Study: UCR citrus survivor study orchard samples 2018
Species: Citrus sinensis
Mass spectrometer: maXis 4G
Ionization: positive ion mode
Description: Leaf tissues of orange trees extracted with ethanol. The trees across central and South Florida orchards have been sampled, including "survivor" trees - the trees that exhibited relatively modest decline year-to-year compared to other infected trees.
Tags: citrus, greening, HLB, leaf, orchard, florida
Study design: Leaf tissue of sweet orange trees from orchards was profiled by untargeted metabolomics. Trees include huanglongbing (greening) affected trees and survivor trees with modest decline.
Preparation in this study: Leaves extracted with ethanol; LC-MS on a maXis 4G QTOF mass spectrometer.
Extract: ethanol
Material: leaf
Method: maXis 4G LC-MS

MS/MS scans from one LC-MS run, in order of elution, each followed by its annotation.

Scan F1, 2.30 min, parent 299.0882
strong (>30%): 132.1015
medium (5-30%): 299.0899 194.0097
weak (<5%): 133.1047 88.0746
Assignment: Ion C13H19N2O2S2+, likely [M+H]+ of C13H18N2O2S2; structure open. Likely class: Benzothiazoles.
Peak formulas, by exact mass: m/z 88.0746 C4H10NO+ | m/z 132.1015 C6H14NO2+ | m/z 299.0899 C13H19N2O2S2+ precursor
Chance of each structure for C13H18N2O2S2 [M+H]+: OCCN(CCO)CCSc1nc2ccccc2s1 (in silico): 21% | not listed: 79%

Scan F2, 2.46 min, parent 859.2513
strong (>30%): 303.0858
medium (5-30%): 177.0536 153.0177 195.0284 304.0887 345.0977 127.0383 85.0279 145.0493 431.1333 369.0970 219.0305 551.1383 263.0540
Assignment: Ion C37H47O23+, likely [M+H]+ of C37H46O23; structure open. Likely class: Flavonoids.
Peak formulas, by exact mass: m/z 85.0279 C4H5O2+ | m/z 127.0383 C6H7O3+ | m/z 145.0493 C6H9O4+ | m/z 153.0177 C7H5O4+ | m/z 177.0536 C10H9O3+ | m/z 195.0284 C9H7O5+ | m/z 263.0540 C13H11O6+ | m/z 303.0858 C16H15O6+ | m/z 369.0970 C20H17O7+ | m/z 431.1333 C22H23O9+ | m/z 551.1383 C25H27O14+

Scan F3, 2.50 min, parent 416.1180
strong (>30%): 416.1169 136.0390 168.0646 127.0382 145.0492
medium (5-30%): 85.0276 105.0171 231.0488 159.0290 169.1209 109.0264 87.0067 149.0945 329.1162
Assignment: Ion C17H22NO11+, likely [M+H]+ of C17H21NO11; structure open.
Peak formulas, by exact mass: m/z 85.0276 C4H5O2+ | m/z 87.0067 C3H3O3+ | m/z 105.0171 C3H5O4+ | m/z 127.0382 C6H7O3+ | m/z 136.0390 C7H6NO2+ | m/z 145.0492 C6H9O4+ | m/z 149.0945 C10H13O+ | m/z 159.0290 C6H7O5+ | m/z 168.0646 C8H10NO3+ | m/z 169.1209 C10H17O2+ | m/z 231.0488 C9H11O7+ | m/z 416.1169 C17H22NO11+ precursor

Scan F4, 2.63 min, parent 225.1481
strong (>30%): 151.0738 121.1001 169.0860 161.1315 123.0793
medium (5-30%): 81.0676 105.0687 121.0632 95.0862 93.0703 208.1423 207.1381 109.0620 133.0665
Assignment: Composition C13H21O3+; not identified further.
Peak formulas, by exact mass: m/z 93.0703 C7H9+ | m/z 105.0687 C8H9+ | m/z 121.1001 C9H13+ | m/z 123.0793 C8H11O+ | m/z 151.0738 C9H11O2+ (loss of C4H10O) | m/z 161.1315 C12H17+ (loss of CH2O2 + H2O) | m/z 169.0860 C9H13O3+ (loss of C4H8) | m/z 207.1381 C13H19O2+ (loss of H2O)

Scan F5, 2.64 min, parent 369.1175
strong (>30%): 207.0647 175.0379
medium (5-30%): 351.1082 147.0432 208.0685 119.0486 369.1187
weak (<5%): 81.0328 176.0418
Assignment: Composition C17H21O9+; not identified further. Likely class: Cinnamic acids and derivatives.
Peak formulas, by exact mass: m/z 81.0328 C5H5O+ | m/z 119.0486 C8H7O+ | m/z 147.0432 C9H7O2+ | m/z 175.0379 C10H7O3+ | m/z 207.0647 C11H11O4+ | m/z 369.1187 C17H21O9+ precursor

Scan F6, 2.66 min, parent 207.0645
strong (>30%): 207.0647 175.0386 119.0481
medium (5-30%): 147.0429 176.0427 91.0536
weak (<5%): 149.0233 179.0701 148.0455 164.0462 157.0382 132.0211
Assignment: Composition C11H11O4+; not identified further. Likely class: Cinnamic acids and derivatives.
Peak formulas, by exact mass: m/z 91.0536 C7H7+ | m/z 119.0481 C8H7O+ (loss of C3H4O3) | m/z 147.0429 C9H7O2+ (loss of C2H4O2) | m/z 149.0233 C8H5O3+ (loss of C3H6O) | m/z 175.0386 C10H7O3+ (loss of CH4O) | m/z 179.0701 C10H11O3+ (loss of CO) | m/z 207.0647 C11H11O4+ precursor

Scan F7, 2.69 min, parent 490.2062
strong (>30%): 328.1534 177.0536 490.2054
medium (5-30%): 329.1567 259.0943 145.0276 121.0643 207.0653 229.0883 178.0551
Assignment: Ion C25H32NO9+, likely [M+H]+ of C25H31NO9; structure open.
Peak formulas, by exact mass: m/z 121.0643 C8H9O+ | m/z 145.0276 C9H5O2+ | m/z 177.0536 C10H9O3+ | m/z 207.0653 C11H11O4+ | m/z 259.0943 C15H15O4+ | m/z 328.1534 C19H22NO4+ | m/z 490.2054 C25H32NO9+ precursor

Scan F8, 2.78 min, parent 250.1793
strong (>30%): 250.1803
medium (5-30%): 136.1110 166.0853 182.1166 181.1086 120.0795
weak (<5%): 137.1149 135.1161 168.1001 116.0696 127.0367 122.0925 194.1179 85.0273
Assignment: Ion C15H24NO2+, likely [M+H]+ of C15H23NO2; structure open. Likely class: Carboxylic acids and derivatives.
Peak formulas, by exact mass: m/z 85.0273 C4H5O2+ | m/z 116.0696 C5H10NO2+ | m/z 120.0795 C8H10N+ | m/z 135.1161 C10H15+ | m/z 136.1110 C9H14N+ | m/z 166.0853 C9H12NO2+ (loss of C6H12) | m/z 181.1086 C10H15NO2+• | m/z 182.1166 C10H16NO2+ (loss of C5H8) | m/z 250.1803 C15H24NO2+ precursor

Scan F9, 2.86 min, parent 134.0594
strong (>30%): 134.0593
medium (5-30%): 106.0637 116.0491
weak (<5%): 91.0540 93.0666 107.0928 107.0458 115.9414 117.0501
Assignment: Composition C8H8NO+; not identified further.
Peak formulas, by exact mass: m/z 91.0540 C7H7+ (loss of HNCO) | m/z 106.0637 C7H8N+ (loss of CO) | m/z 116.0491 C8H6N+ (loss of H2O) | m/z 134.0593 C8H8NO+ precursor

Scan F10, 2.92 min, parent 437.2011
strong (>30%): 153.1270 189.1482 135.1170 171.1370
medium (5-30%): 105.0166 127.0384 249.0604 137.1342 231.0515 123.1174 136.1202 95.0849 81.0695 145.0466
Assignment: Composition C19H33O11+; not identified further.
Peak formulas, by exact mass: m/z 81.0695 C6H9+ | m/z 95.0849 C7H11+ | m/z 127.0384 C6H7O3+ | m/z 135.1170 C10H15+ | m/z 153.1270 C10H17O+ | m/z 171.1370 C10H19O2+ | m/z 189.1482 C10H21O3+ | m/z 249.0604 C9H13O8+

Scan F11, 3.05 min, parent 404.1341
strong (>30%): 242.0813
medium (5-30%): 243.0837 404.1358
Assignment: Ion C20H22NO8+, likely [M+H]+ of C20H21NO8; structure open. Likely class: Quinolines and derivatives.
Peak formulas, by exact mass: m/z 242.0813 C14H12NO3+ | m/z 404.1358 C20H22NO8+ precursor
Chance of each structure for C20H21NO8 [M+H]+: Cn1c2ccccc2c(=O)c2c(O)cc(OC3OC(CO)C(O)C(O)C3O)cc21 (in silico): 15% | CC1OC2=CC(=O)C=CC2=Nc2ccc(OC3OC(CO)C(O)C(O)C3O)cc21: 8% | not listed: 77%

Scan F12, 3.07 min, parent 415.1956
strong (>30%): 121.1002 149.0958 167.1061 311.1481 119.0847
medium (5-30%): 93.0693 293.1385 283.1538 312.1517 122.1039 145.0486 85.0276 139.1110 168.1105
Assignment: Composition C20H31O9+; not identified further.
Peak formulas, by exact mass: m/z 85.0276 C4H5O2+ | m/z 93.0693 C7H9+ | m/z 119.0847 C9H11+ | m/z 121.1002 C9H13+ | m/z 139.1110 C9H15O+ | m/z 145.0486 C6H9O4+ | m/z 149.0958 C10H13O+ | m/z 167.1061 C10H15O2+ | m/z 283.1538 C15H23O5+ | m/z 293.1385 C16H21O5+ | m/z 311.1481 C16H23O6+

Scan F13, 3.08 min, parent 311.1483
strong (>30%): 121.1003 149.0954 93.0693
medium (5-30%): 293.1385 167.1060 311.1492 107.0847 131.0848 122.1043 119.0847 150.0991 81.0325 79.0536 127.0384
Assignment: Composition C16H23O6+; not identified further.
Peak formulas, by exact mass: m/z 79.0536 C6H7+ | m/z 81.0325 C5H5O+ | m/z 93.0693 C7H9+ | m/z 107.0847 C8H11+ | m/z 119.0847 C9H11+ | m/z 121.1003 C9H13+ | m/z 127.0384 C6H7O3+ | m/z 131.0848 C10H11+ | m/z 149.0954 C10H13O+ | m/z 167.1060 C10H15O2+ | m/z 293.1385 C16H21O5+ (loss of H2O) | m/z 311.1492 C16H23O6+ precursor

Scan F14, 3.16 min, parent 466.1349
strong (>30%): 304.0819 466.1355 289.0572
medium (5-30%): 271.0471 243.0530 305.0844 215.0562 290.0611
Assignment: Ion C21H24NO11+, likely [M+H]+ of C21H23NO11; structure open. Likely class: Quinolines and derivatives.
Peak formulas, by exact mass: m/z 243.0530 C13H9NO4+• | m/z 271.0471 C14H9NO5+• | m/z 289.0572 C14H11NO6+• | m/z 304.0819 C15H14NO6+ | m/z 466.1355 C21H24NO11+ precursor

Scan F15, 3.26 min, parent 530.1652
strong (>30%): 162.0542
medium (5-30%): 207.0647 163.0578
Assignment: Ion C26H28NO11+, likely [M+H]+ of C26H27NO11; structure open. Likely class: Organooxygen compounds.
Peak formulas, by exact mass: m/z 162.0542 C9H8NO2+ | m/z 207.0647 C11H11O4+

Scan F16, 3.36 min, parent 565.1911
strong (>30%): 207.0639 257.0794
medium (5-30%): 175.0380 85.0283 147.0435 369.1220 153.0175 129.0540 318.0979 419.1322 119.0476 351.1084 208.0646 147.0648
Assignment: Ion C27H33O13+, likely [M+H]+ of C27H32O13; structure open.
Peak formulas, by exact mass: m/z 85.0283 C4H5O2+ | m/z 129.0540 C6H9O3+ | m/z 147.0435 C9H7O2+ | m/z 147.0648 C6H11O4+ | m/z 153.0175 C7H5O4+ | m/z 175.0380 C10H7O3+ | m/z 207.0639 C11H11O4+ | m/z 257.0794 C15H13O4+ | m/z 419.1322 C21H23O9+

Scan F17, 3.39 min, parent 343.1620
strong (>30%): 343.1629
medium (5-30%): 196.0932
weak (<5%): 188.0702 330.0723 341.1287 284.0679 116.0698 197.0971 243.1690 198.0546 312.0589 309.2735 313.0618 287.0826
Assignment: Ion C17H24N2NaO4+, likely [M+Na]+ of C17H24N2O4; structure open. Likely class: Carboxylic acids and derivatives.
Peak formulas, by exact mass: m/z 116.0698 C5H10NO2+ | m/z 188.0702 C11H10NO2+ | m/z 196.0932 C8H15NNaO3+ | m/z 343.1629 C17H24N2NaO4+ precursor
Chance of each structure for C17H24N2O4 [M+Na]+: CC(=O)NC(CC(C)C)C(=O)NC(Cc1ccccc1)C(=O)O: 12% | CC(NC(=O)C(C)(C)C)C(=O)NC(Cc1ccccc1)C(=O)O: 4% | not listed: 84%

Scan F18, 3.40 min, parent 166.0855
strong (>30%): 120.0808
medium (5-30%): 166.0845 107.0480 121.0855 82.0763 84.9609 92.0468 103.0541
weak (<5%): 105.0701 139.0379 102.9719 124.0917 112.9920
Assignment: Composition C9H12NO2+; not identified further.
Peak formulas, by exact mass: m/z 103.0541 C8H7+ (loss of CH5NO2) | m/z 105.0701 C8H9+ (loss of CH3NO2) | m/z 107.0480 C7H7O+ (loss of C2H5NO) | m/z 120.0808 C8H10N+ (loss of CH2O2) | m/z 166.0845 C9H12NO2+ precursor
Chance of each structure: Cinnamic acid, O=C(O)C=Cc1ccccc1 as [M+NH4]+: 30% | Phenylalanine, NC(Cc1ccccc1)C(=O)O as [M+H]+: 9% | not listed: 61%

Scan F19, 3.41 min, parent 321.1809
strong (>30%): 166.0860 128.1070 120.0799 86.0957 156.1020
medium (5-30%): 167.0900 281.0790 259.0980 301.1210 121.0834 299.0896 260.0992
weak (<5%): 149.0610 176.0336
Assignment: Ion C17H25N2O4+, likely [M+H]+ of C17H24N2O4; structure open. Likely class: Carboxylic acids and derivatives.
Peak formulas, by exact mass: m/z 86.0957 C5H12N+ | m/z 120.0799 C8H10N+ | m/z 128.1070 C7H14NO+ | m/z 156.1020 C8H14NO2+ | m/z 166.0860 C9H12NO2+ | m/z 176.0336 C9H6NO3+
Chance of each structure for C17H24N2O4 [M+H]+: CC(=O)NC(CC(C)C)C(=O)NC(Cc1ccccc1)C(=O)O: 20% | CCC(C)C(NC(C)=O)C(=O)NC(Cc1ccccc1)C(=O)O (in silico): 16% | not listed: 64%

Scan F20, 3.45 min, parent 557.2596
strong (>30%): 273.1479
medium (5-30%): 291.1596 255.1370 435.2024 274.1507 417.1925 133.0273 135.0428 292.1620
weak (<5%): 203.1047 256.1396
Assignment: Ion C27H41O12+, likely [M+H]+ of C27H40O12; structure open.
Peak formulas, by exact mass: m/z 133.0273 C8H5O2+ | m/z 135.0428 C8H7O2+ | m/z 203.1047 C13H15O2+ | m/z 255.1370 C17H19O2+ | m/z 273.1479 C17H21O3+ | m/z 291.1596 C17H23O4+ | m/z 417.1925 C16H33O12+

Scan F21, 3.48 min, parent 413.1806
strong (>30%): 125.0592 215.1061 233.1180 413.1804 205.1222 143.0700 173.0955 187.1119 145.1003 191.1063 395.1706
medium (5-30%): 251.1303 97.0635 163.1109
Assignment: Composition C20H29O9+; not identified further.
Peak formulas, by exact mass: m/z 97.0635 C6H9O+ | m/z 125.0592 C7H9O2+ | m/z 143.0700 C7H11O3+ | m/z 145.1003 C11H13+ | m/z 163.1109 C11H15O+ | m/z 173.0955 C12H13O+ | m/z 187.1119 C13H15O+ | m/z 191.1063 C12H15O2+ | m/z 205.1222 C13H17O2+ | m/z 215.1061 C14H15O2+ | m/z 395.1706 C20H27O8+ (loss of H2O) | m/z 413.1804 C20H29O9+ precursor

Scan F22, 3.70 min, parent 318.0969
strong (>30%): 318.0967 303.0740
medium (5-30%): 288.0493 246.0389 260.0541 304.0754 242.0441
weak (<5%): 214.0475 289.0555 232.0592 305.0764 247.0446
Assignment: Composition C16H16NO6+; not identified further.
Peak formulas, by exact mass: m/z 232.0592 C12H10NO4+ (loss of C4H6O2) | m/z 242.0441 C13H8NO4+ (loss of C3H8O2) | m/z 246.0389 C12H8NO5+ (loss of C4H8O) | m/z 260.0541 C13H10NO5+ (loss of C3H6O) | m/z 288.0493 C14H10NO6+ (loss of C2H6) | m/z 303.0740 C15H13NO6+• | m/z 318.0967 C16H16NO6+ precursor

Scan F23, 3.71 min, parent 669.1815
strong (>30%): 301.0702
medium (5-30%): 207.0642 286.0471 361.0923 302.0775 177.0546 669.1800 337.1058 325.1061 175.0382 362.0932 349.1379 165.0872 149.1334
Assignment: Ion C33H33O15+, likely [M+H]+ of C33H32O15; structure open. Likely class: Flavonoids.
Peak formulas, by exact mass: m/z 175.0382 C10H7O3+ | m/z 177.0546 C10H9O3+ | m/z 207.0642 C11H11O4+ | m/z 286.0471 C15H10O6+• | m/z 301.0702 C16H13O6+ | m/z 302.0775 C16H14O6+• | m/z 325.1061 C19H17O5+ | m/z 337.1058 C20H17O5+ | m/z 361.0923 C18H17O8+ | m/z 669.1800 C33H33O15+ precursor
Chance of each structure for C33H32O15 [M+H]+: COc1cc(-c2cc(=O)c3c(O)cc(OC4OC(COC(=O)C=Cc5cc(OC)c(O)c(OC)c5)C(O)C(O)C4O)cc3o2)ccc1O (in silico): 15% | COc1cc(C=CC(=O)OCC2OC(Oc3cc4oc(-c5ccc(O)cc5)cc(=O)c4c(O)c3OC)C(O)C(O)C2O)cc(OC)c1O: 5% | COc1cc(C=CC(=O)OCC2OC(Oc3cc(OC)c4c(=O)cc(-c5ccc(O)c(O)c5)oc4c3)C(O)C(O)C2O)cc(OC)c1O (in silico): 4% | not listed: 76%

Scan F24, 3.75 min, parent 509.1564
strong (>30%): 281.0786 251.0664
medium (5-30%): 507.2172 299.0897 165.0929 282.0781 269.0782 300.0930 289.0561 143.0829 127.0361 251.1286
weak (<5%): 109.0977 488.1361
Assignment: No annotation.

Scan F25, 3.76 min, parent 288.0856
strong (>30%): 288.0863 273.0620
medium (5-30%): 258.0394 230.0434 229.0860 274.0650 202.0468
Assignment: Ion C15H14NO5+, likely [M+H]+ of C15H13NO5; structure open. Likely class: Quinolines and derivatives.
Peak formulas, by exact mass: m/z 229.0860 C14H13O3+ (loss of CHNO2) | m/z 230.0434 C12H8NO4+ (loss of C3H6O) | m/z 258.0394 C13H8NO5+ (loss of C2H6) | m/z 273.0620 C14H11NO5+• | m/z 288.0863 C15H14NO5+ precursor
Chance of each structure for C15H13NO5 [M+H]+: Citrusinine II, COc1c(O)cc(O)c2c(=O)c3cccc(O)c3n(C)c12: 24% | COc1c(O)cc(OC)c2c(=O)c3cccc(O)c3[nH]c12 (in silico): 5% | not listed: 71%

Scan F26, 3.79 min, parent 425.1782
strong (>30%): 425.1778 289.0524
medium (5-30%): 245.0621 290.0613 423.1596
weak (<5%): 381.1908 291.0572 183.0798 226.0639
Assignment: Ion C19H30NaO9+, likely [M+Na]+ of C19H30O9; structure open.
Peak formulas, by exact mass: m/z 183.0798 C13H11O+ | m/z 245.0621 C8H14NaO7+ | m/z 425.1778 C19H30NaO9+ precursor
Chance of each structure for C19H30O9 [M+Na]+: C=CC(C)(CCC=C(C)C)OC1OC(COC(=O)CC(=O)O)C(O)C(O)C1O: 22% | CC(C)=CCCC(C)=CCOC1OC(COC(=O)CC(=O)O)C(O)C(O)C1O: 8% | not listed: 70%

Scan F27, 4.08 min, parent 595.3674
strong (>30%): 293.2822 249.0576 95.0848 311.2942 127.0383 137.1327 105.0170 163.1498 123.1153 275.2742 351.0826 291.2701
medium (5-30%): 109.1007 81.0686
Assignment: Ion C29H55O12+, likely [M+H]+ of C29H54O12; structure open.
Peak formulas, by exact mass: m/z 81.0686 C6H9+ | m/z 95.0848 C7H11+ | m/z 105.0170 C3H5O4+ | m/z 109.1007 C8H13+ | m/z 123.1153 C9H15+ | m/z 127.0383 C6H7O3+ | m/z 137.1327 C10H17+ | m/z 293.2822 C20H37O+ | m/z 311.2942 C20H39O2+

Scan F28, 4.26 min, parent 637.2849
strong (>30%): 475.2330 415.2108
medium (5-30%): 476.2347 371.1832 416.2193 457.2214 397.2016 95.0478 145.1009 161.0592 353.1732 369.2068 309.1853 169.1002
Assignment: Ion C32H45O13+, likely [M+H]+ of C32H44O13; structure open.
Peak formulas, by exact mass: m/z 95.0478 C6H7O+ | m/z 145.1009 C11H13+ | m/z 161.0592 C10H9O2+ | m/z 169.1002 C13H13+ | m/z 309.1853 C21H25O2+ | m/z 353.1732 C22H25O4+ | m/z 371.1832 C22H27O5+ | m/z 397.2016 C24H29O5+ | m/z 415.2108 C24H31O6+ | m/z 416.2193 C24H32O6+• | m/z 457.2214 C26H33O7+ | m/z 475.2330 C26H35O8+

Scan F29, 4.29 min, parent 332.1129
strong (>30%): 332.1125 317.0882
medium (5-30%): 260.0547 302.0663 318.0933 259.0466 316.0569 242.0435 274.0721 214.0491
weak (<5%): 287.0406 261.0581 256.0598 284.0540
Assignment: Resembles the [M+H]+ spectrum of buxifoliadine-H (COc1c(O)ccc2c(=O)c3c(O)cc(O)c(OC)c3n(C)c12, m/z 318.0972); the precursor differs by +CH2. So [M+H]+ of C17H17NO6. Probably one more CH2 (methylated form or homolog); the site is not known. The formula is firmer than the structure.
Peak formulas, by exact mass: m/z 214.0491 C12H8NO3+ | m/z 242.0435 C13H8NO4+ (loss of C4H10O2) | m/z 256.0598 C14H10NO4+ (loss of C3H8O2) | m/z 259.0466 C13H9NO5+• | m/z 260.0547 C13H10NO5+ (loss of C4H8O) | m/z 284.0540 C15H10NO5+ (loss of C2H8O) | m/z 302.0663 C15H12NO6+ (loss of C2H6) | m/z 317.0882 C16H15NO6+• | m/z 332.1125 C17H18NO6+ precursor

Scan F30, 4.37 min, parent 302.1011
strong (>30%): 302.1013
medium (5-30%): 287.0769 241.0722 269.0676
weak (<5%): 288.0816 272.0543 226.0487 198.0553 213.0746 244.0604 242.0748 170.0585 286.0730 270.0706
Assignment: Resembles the [M+H]+ spectrum of 2-hydroxy-1,3-dimethoxy-10-methylacridin-9-one (COc1cc2c(c(OC)c1O)c(=O)c1ccccc1n2C, m/z 286.1074); the precursor differs by +O. So [M+H]+ of C16H15NO5. Likely change: an extra oxygen (hydroxylated or oxidized form). The link is tentative.
Peak formulas, by exact mass: m/z 170.0585 C11H8NO+ | m/z 198.0553 C12H8NO2+ | m/z 213.0746 C10H13O5+ (loss of C6H3N) | m/z 226.0487 C13H8NO3+ (loss of C3H8O2) | m/z 241.0722 C14H11NO3+• | m/z 244.0604 C13H10NO4+ (loss of C3H6O) | m/z 269.0676 C15H11NO4+• | m/z 272.0543 C14H10NO5+ (loss of C2H6) | m/z 287.0769 C15H13NO5+• | m/z 302.1013 C16H16NO5+ precursor
